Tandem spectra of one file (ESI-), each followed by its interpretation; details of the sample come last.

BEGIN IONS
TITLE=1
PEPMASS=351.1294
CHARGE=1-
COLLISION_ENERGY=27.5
59.0138 122 C2H3O2-
71.0138 54 C3H3O2-
89.0244 53 C3H5O3-
127.0765 999 C7H11O2-
128.0797 32
171.0662 957 C8H11O4- (loss of C6H12O6)
351.1295 483 precursor
END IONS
Ion C14H23O10-, likely [M-H]- of C14H24O10; structure open. Class: Fatty Acyls. Estimated probability 0.97.
Chance of each structure for C14H24O10 [M-H]-: Dactylorhin C, CC(C)CC(CC(=O)O)(OC1OC(CO)C(O)C(O)C1O)C(=O)O (0.10) | something else (0.90)

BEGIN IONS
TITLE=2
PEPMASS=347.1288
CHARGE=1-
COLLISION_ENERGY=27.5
93.0346 999 C6H5O-
94.0379 41
226.0637 66
237.0561 43 C15H9O3- (loss of C7H10O)
238.0636 85
239.0713 584 C15H11O3- (loss of C7H8O)
240.0747 53
241.0875 48 C15H13O3- (loss of C7H6O)
253.0871 213 C16H13O3- (loss of C6H6O)
332.1051 114
347.1287 802 precursor
END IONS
The ion is C22H19O4-. Class: Phenanthrenes and derivatives. Estimated probability 1.00.

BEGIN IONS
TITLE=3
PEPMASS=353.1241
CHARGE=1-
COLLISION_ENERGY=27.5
59.0138 999 C2H3O2-
79.9574 106
81.0201 62 CH5O4-
82.8945 56
85.0299 70 C4H5O2-
87.0451 164 C4H7O2-
89.0245 118 C3H5O3-
96.9597 65
129.0819 55
131.9775 65
137.0972 78 C9H13O-
143.0889 57
171.0658 65 C8H11O4- (loss of C9H10O4)
205.1232 175 C13H17O2- (loss of C4H4O6)
207.9346 57
305.7265 64
END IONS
The ion is C17H21O8-. Estimated probability 0.94.

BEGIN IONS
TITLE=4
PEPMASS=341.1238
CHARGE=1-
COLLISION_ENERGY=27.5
59.0137 999 C2H3O2-
71.0138 486 C3H3O2-
73.0294 724 C3H5O2-
83.0138 178 C4H3O2-
85.0293 40 C4H5O2-
89.0244 225 C3H5O3-
101.0243 490 C4H5O3-
113.0245 151 C5H5O3-
119.0350 77 C4H7O4-
119.0503 162 C8H7O-
131.0351 39
143.0350 46 C6H7O4- (loss of C10H14O4)
161.0450 78
179.0555 55
END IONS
Ion C16H21O8-, likely [M-H]- of C16H22O8; structure open. Class: Organooxygen compounds. Estimated probability 0.98.

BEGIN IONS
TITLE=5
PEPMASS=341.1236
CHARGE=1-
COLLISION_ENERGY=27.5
59.0138 999 C2H3O2-
71.0138 585 C3H3O2-
73.0294 454 C3H5O2-
83.0139 92 C4H3O2-
85.0295 121 C4H5O2-
89.0245 225 C3H5O3-
95.0138 32
101.0244 339 C4H5O3-
113.0245 318 C5H5O3-
119.0355 73 C4H7O4-
119.0502 257 C8H7O-
131.0347 44 C5H7O4-
161.0455 52 C6H9O5- (loss of C10H12O3)
179.0559 40 C6H11O6- (loss of C10H10O2)
281.1030 136 C14H17O6- (loss of C2H4O2)
299.1136 34
END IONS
The ion is C16H21O8-. Class: Organooxygen compounds. Estimated probability 1.00.

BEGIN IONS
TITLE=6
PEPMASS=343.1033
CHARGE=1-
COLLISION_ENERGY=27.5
59.0138 107 C2H3O2-
121.0296 59 C7H5O2-
122.0375 92
136.0530 721 C8H8O2-•
137.0601 77
180.0429 999 C9H8O4-•
181.0504 220 C9H9O4- (loss of C6H10O5)
343.1034 623 precursor
END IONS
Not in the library, but it fragments like gentisic acid 5-O-beta-glucoside (O=C(O)c1cc(OC2OC(CO)C(O)C(O)C2O)ccc1O) offset by +28.0313 = +C2H4. 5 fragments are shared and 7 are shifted. Likely C15H20O9, observed as [M-H]-. Treat the relationship as a lead only.

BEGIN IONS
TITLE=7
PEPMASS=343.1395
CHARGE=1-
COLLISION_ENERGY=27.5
59.0137 999 C2H3O2-
71.0138 67 C3H3O2-
89.0244 63 C3H5O3-
121.0295 93 C7H5O2-
END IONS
Ion C16H23O8-, likely [M-H]- of C16H24O8; structure open. Estimated probability 0.91.

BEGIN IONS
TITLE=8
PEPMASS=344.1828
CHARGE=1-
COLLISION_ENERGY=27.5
58.0298 223 C2H4NO-
59.0138 343 C2H3O2-
71.0138 37
88.0404 999 C3H6NO2-
123.0452 287 C7H7O2-
152.0718 98 C8H10NO2- (loss of C7H16N2O4)
157.1346 145 C8H17N2O- (loss of C7H9NO5)
201.1245 145 C9H17N2O3- (loss of C6H9NO3)
211.1089 79 C10H15N2O3- (loss of C5H11NO3)
214.1559 161 C10H20N3O2- (loss of C5H6O4)
300.1564 886
301.1599 73
344.1823 69 precursor
END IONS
Ion C15H26N3O6-, likely [M-H]- of C15H27N3O6; structure open. Estimated probability 0.99.

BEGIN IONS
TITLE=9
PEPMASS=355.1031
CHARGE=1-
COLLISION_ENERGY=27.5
59.0137 98 C2H3O2-
71.0138 60 C3H3O2-
73.0293 48 C3H5O2-
75.0087 42 C2H3O3-
85.0294 49 C4H5O2-
87.0088 42 C3H3O3-
101.0244 43 C4H5O3-
113.0244 34 C5H5O3-
114.0561 130
115.0038 80 C4H3O4-
134.0376 236 C8H6O2-•
149.0609 109 C9H9O2-
174.0168 632 C6H6O6-•
175.0232 58
175.0398 43 C10H7O3- (loss of C6H12O6)
178.0273 123 C9H6O4-•
192.0429 41
193.0505 379 C10H9O4- (loss of C6H10O5)
237.0769 43 C12H13O5- (loss of C4H6O4)
265.0708 83
295.0814 115
355.1030 999 precursor
END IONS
The ion is C16H19O9-. Estimated probability 0.96.

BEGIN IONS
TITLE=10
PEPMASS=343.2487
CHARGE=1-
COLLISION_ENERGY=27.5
59.0137 21 C2H3O2-
83.0501 12
99.0815 64 C6H11O-
121.0291 35 C7H5O2-
121.1022 51 C9H13-
127.1131 11
137.0970 24 C9H13O-
171.1026 340 C9H15O3- (loss of C10H20O2)
172.1060 12
193.1231 111
211.1335 19
225.1496 145 C13H21O3- (loss of C6H14O2)
226.1520 12
243.1599 49
289.1811 24
293.2128 25 C18H29O3- (loss of CH6O2)
325.2392 13
343.2487 999 precursor
END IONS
Ion C19H35O5-, likely [M-H]- of C19H36O5; structure open. Class: Fatty Acyls. Estimated probability 0.99.
Chance of each structure for C19H36O5 [M-H]-: 9,13-dihydroxy-12-methoxyoctadec-10-enoic acid, CCCCCC(O)C(C=CC(O)CCCCCCCC(=O)O)OC (0.30) | 9,13-dihydroxy-10-methoxyoctadec-11-enoic acid, CCCCCC(O)C=CC(OC)C(O)CCCCCCCC(=O)O (0.05) | 12,13-dihydroxy-11-methoxy-9-octadecenoic acid, CCCCCC(O)C(O)C(C=CCCCCCCCC(=O)O)OC (0.04) | something else (0.61)

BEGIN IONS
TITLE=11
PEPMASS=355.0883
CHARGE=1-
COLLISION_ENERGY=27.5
57.0345 85 C3H5O-
59.0137 243 C2H3O2-
69.0344 51 C4H5O-
71.0138 337 C3H3O2-
72.9930 607 C2HO3-
73.0294 727 C3H5O2-
83.0137 65 C4H3O2-
85.0295 618 C4H5O2-
87.0086 64 C3H3O3-
95.0139 134 C5H3O2-
99.0089 129 C4H3O3-
101.0244 240 C4H5O3-
103.0397 55 C4H7O3-
113.0244 999 C5H5O3-
114.0273 48
115.0035 110 C4H3O4-
129.0194 215 C5H5O4-
131.0349 628 C5H7O4-
157.0141 238 C6H5O5- (loss of C6H14O7)
175.0246 818 C6H7O6- (loss of C6H12O6)
265.0559 128
355.0893 127 precursor
END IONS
Ion C12H19O12-, likely [M-H]- of C12H20O12; structure open. Estimated probability 0.99.

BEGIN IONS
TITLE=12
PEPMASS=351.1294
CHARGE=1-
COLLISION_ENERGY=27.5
59.0138 112 C2H3O2-
71.0138 52 C3H3O2-
89.0245 49 C3H5O3-
127.0765 999 C7H11O2-
171.0662 776 C8H11O4- (loss of C6H12O6)
351.1294 366 precursor
END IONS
Ion C14H23O10-, likely [M-H]- of C14H24O10; structure open. Class: Fatty Acyls. Estimated probability 0.97.
Chance of each structure for C14H24O10 [M-H]-: Dactylorhin C, CC(C)CC(CC(=O)O)(OC1OC(CO)C(O)C(O)C1O)C(=O)O (0.10) | something else (0.90)

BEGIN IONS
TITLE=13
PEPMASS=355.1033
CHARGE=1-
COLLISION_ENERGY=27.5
59.0138 108 C2H3O2-
71.0139 71 C3H3O2-
89.0243 41 C3H5O3-
132.0216 146
134.0372 87
160.0165 708
161.0194 42
175.0399 999 C10H7O3- (loss of C6H12O6)
176.0438 63
193.0503 178 C10H9O4- (loss of C6H10O5)
217.0505 63 C12H9O4- (loss of C4H10O5)
235.0613 31
355.1031 55 precursor
END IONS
Ion C16H19O9-, likely [M-H]- of C16H20O9; structure open. Class: Cinnamic acids and derivatives. Estimated probability 1.00.
Chance of each structure for C16H20O9 [M-H]-: COc1cc(C=CC(=O)OC2C(O)OC(CO)C(O)C2O)ccc1O (0.47) | HY-N2723, COc1cc(C=CC(=O)OCC2OC(O)C(O)C(O)C2O)ccc1O (0.04) | Feruloyl Hexoside, COc1cc(C=CC(=O)OC2OC(CO)C(O)C(O)C2O)ccc1O (0.04) | something else (0.45)

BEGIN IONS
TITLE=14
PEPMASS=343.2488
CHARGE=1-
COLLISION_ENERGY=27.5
59.0137 9
69.0346 25 C4H5O-
83.0502 16 C5H7O-
97.0659 12 C6H9O-
99.0815 121 C6H11O-
121.0294 30 C7H5O2-
121.1025 10
125.0971 18 C8H13O-
137.0970 15 C9H13O-
165.1280 12
171.1028 78 C9H15O3- (loss of C10H20O2)
175.1125 9
193.1232 187
194.1265 14
197.1544 8
211.1338 38 C12H19O3- (loss of C7H16O2)
225.1495 265 C13H21O3- (loss of C6H14O2)
226.1529 14
243.1598 102
293.2122 17 C18H29O3- (loss of CH6O2)
311.2211 11
343.2486 999 precursor
END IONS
Ion C19H35O5-, likely [M-H]- of C19H36O5; structure open. Class: Fatty Acyls. Estimated probability 0.99.
Chance of each structure for C19H36O5 [M-H]-: 9,13-dihydroxy-12-methoxyoctadec-10-enoic acid, CCCCCC(O)C(C=CC(O)CCCCCCCC(=O)O)OC (0.30) | 9,13-dihydroxy-10-methoxyoctadec-11-enoic acid, CCCCCC(O)C=CC(OC)C(O)CCCCCCCC(=O)O (0.05) | 12,13-dihydroxy-11-methoxy-9-octadecenoic acid, CCCCCC(O)C(O)C(C=CCCCCCCCC(=O)O)OC (0.04) | something else (0.61)

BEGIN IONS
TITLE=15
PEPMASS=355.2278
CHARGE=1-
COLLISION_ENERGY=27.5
122.0373 85 C7H6O2-•
135.0452 285 C8H7O2-
149.0968 78 C10H13O-
161.0974 83 C11H13O- (loss of C12H18O2)
163.0763 35 C10H11O2- (loss of C13H20O)
163.1129 548 C11H15O- (loss of C12H16O2)
164.0842 162 C10H12O2-•
165.0921 86 C10H13O2- (loss of C13H18O)
177.0920 604 C11H13O2- (loss of C12H18O)
178.0995 224 C11H14O2-•
179.1077 812 C11H15O2- (loss of C12H16O)
180.1111 52
191.1078 138 C12H15O2- (loss of C11H16O)
193.0871 77 C11H13O3- (loss of C12H18)
280.1470 37
298.1574 536
299.1609 70
337.2173 427 C23H29O2- (loss of H2O)
338.2194 70
340.2040 780
341.2075 120
355.2278 999 precursor
END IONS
Ion C23H31O3-, likely [M-H]- of C23H32O3; structure open. Estimated probability 0.99.

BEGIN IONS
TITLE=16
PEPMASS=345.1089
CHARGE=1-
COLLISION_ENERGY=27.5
59.0138 491 C2H3O2-
71.0137 43 C3H3O2-
95.0375 29
106.0661 41 C7H8N-
122.0611 30 C7H8NO-
123.0452 518 C7H7O2-
124.0766 68 C7H10NO-
132.0455 326 C8H6NO-
133.0535 221 C8H7NO-•
134.0619 57 C8H8NO-
165.0431 203 C8H7NO3-•
177.0429 52 C9H7NO3-•
186.0923 40 C12H12NO- (loss of C5H5NO5)
209.0322 44
213.0666 46
214.1234 54
215.1184 56
229.0974 46
257.1292 262
283.1082 96
301.1190 191
345.1088 999 precursor
END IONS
Ion C17H17N2O6-, likely [M-H]- of C17H18N2O6; structure open. Estimated probability 0.94.

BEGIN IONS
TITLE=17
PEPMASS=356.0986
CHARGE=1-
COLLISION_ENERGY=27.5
106.0662 999 C7H8N-
107.0697 40
118.0663 32
150.0560 811 C8H8NO2-
151.0596 37
164.0715 133 C9H10NO2- (loss of C6H8O7)
192.0666 107 C10H10NO3- (loss of C5H8O6)
194.0456 156 C9H8NO4- (loss of C6H10O5)
356.0974 64 precursor
END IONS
Ion C15H18NO9-, likely [M-H]- of C15H19NO9; structure open. Class: Pyridines and derivatives. Estimated probability 0.98.

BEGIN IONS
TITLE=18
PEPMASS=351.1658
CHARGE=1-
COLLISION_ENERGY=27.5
59.0138 999 C2H3O2-
127.0765 116 C7H11O2-
171.0662 105 C8H11O4- (loss of C7H16O5)
END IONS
The ion is C15H27O9-. Estimated probability 0.98.
Chance of each structure for C13H24O7 [M+CH3COO]-: CCC=CC(O)CCOC1OC(CO)C(O)C(O)C1O (0.05) | OCC1CCC(OC2OC(CO)C(O)C(O)C2O)CC1 (0.03) | Heptopyranosides, CCCCCCC(=O)OC1OC(CO)C(O)C(O)C1O (0.03) | something else (0.89)

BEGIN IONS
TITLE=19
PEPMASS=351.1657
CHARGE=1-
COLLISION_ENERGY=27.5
59.0138 999 C2H3O2-
71.0138 36
127.0765 190 C7H11O2-
171.0662 150 C8H11O4- (loss of C7H16O5)
END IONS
The ion is C15H27O9-. Estimated probability 0.98.

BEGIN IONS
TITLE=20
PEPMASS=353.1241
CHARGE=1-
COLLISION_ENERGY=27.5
59.0138 999 C2H3O2-
79.9574 106
81.0201 62 CH5O4-
82.8945 56
85.0299 70 C4H5O2-
87.0451 164 C4H7O2-
89.0245 118 C3H5O3-
96.9597 65
129.0819 55
131.9775 65
137.0972 78 C9H13O-
143.0889 57
171.0658 65 C8H11O4- (loss of C9H10O4)
205.1232 175 C13H17O2- (loss of C4H4O6)
207.9346 57
305.7265 64
END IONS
The ion is C17H21O8-. Estimated probability 0.94.

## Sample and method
Organism listed for the study: Bletilla striata
Acquired on: Q Exactive
Data set: Reference metabolome of Bletilla striata, several tissues, redundant spectra removed
